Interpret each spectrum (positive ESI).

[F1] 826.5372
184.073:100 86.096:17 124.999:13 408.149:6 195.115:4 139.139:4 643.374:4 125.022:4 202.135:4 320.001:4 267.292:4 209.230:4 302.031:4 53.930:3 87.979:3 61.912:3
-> [M+H]+ of PC 40:10, C48H76NO8P (rule-based lipid annotation). RT = 1304 s.
Annotated peaks: 86.096: C5H12N+; 124.999: C2H6O4P+; 184.073: C5H15NO4P+

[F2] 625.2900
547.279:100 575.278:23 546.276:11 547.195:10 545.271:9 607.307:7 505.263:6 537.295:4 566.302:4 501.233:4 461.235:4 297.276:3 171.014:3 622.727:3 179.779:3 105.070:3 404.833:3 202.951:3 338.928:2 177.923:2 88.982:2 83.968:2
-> No annotation. RT = 1298 s

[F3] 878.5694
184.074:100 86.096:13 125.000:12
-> phosphatidylcholine; PC 44:12; C52H80NO8P; [M+H]+. RT = 1351 s.
Annotated peaks: 86.096: C5H12N+; 125.000: C2H6O4P+; 184.074: C5H15NO4P+

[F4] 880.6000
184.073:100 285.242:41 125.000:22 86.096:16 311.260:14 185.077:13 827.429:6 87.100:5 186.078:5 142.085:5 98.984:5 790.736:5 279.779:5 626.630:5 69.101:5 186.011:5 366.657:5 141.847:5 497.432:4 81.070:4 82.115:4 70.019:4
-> Not annotated. RT = 1350 s

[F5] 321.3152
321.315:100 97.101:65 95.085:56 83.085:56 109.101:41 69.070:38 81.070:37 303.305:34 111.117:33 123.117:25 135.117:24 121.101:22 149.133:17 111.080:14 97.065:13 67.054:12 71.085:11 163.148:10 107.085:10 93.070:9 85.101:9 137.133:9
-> The ion is C22H41O+. Class: Fatty Acyls. RT = 1329 s.
Annotated peaks: 67.054: C5H7+; 69.070: C5H9+; 71.085: C5H11+; 81.070: C6H9+; 83.085: C6H11+; 85.101: C6H13+; 93.070: C7H9+; 95.085: C7H11+; 97.065: C6H9O+; 97.101: C7H13+; 107.085: C8H11+; 109.101: C8H13+; 111.080: C7H11O+; 111.117: C8H15+; 121.101: C9H13+; 123.117: C9H15+; 135.117: C10H15+; 137.133: C10H17+; 149.133: C11H17+; 163.148: C12H19+; 303.305: C22H39+; 321.315: C22H41O+ (precursor)

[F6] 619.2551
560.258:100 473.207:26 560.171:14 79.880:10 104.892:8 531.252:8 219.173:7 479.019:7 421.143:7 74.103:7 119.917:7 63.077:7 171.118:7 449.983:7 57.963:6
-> Unassigned. RT = 1316 s

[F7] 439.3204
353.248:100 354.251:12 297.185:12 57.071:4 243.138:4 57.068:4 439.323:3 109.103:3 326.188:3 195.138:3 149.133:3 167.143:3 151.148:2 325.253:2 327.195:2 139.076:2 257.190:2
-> The ion is C29H43O3+. RT = 1266 s.
Annotated peaks: 297.185: C20H25O2+; 353.248: C24H33O2+; 439.323: C29H43O3+ (precursor)

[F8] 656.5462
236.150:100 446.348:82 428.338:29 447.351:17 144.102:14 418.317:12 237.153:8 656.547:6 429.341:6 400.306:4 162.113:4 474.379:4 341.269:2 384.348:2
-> Level 3: DGTS 28:0 | C38H73NO7 | [M+H]+. RT = 1356 s.
Annotated peaks: 144.102: C7H14NO2+; 162.113: C7H16NO3+; 236.150: C10H22NO5+; 400.306: C22H42NO5+; 418.317: C22H44NO6+; 428.338: C24H46NO5+; 446.348: C24H48NO6+; 656.547: C38H74NO7+ (precursor)

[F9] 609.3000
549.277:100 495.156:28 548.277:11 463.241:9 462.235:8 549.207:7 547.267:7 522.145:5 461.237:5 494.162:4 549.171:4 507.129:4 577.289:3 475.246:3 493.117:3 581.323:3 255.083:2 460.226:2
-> No confident match or formula. RT = 1322 s

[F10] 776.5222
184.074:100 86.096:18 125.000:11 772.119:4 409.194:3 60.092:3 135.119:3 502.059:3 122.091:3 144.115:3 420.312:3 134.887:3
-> phosphatidylcholine; PC 36:7; C44H74NO8P; [M+H]+. RT = 1299 s.
Annotated peaks: 86.096: C5H12N+; 125.000: C2H6O4P+; 184.074: C5H15NO4P+

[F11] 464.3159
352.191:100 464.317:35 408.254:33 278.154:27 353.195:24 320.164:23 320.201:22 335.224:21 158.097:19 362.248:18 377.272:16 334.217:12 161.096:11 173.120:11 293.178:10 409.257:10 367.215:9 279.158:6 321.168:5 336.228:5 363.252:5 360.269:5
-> The ion is C30H42NO3+. RT = 1273 s.
Annotated peaks: 158.097: C11H12N+; 161.096: C11H13O+; 173.120: C12H15N+•; 278.154: C19H20NO+; 320.164: C21H22NO2+; 320.201: C22H26NO+; 334.217: C23H28NO+; 335.224: C23H29NO+•; 352.191: C22H26NO3+; 360.269: C26H34N+; 362.248: C25H32NO+; 377.272: C26H35NO+•; 408.254: C26H34NO3+; 464.317: C30H42NO3+ (precursor)

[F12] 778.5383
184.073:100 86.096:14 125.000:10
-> PC 36:6, C44H76NO8P, [M+H]+; phosphatidylcholine by its class-specific fragments. RT = 1354 s.
Annotated peaks: 86.096: C5H12N+; 125.000: C2H6O4P+; 184.073: C5H15NO4P+

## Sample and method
Source given for the study: environmental samples
Acquired on: Q Exactive
Preparation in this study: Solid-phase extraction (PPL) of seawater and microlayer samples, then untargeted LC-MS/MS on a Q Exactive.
Setting: seaspray mesocosm
Extract: solid-phase extraction (PPL)
Material: total organic matter
Dataset: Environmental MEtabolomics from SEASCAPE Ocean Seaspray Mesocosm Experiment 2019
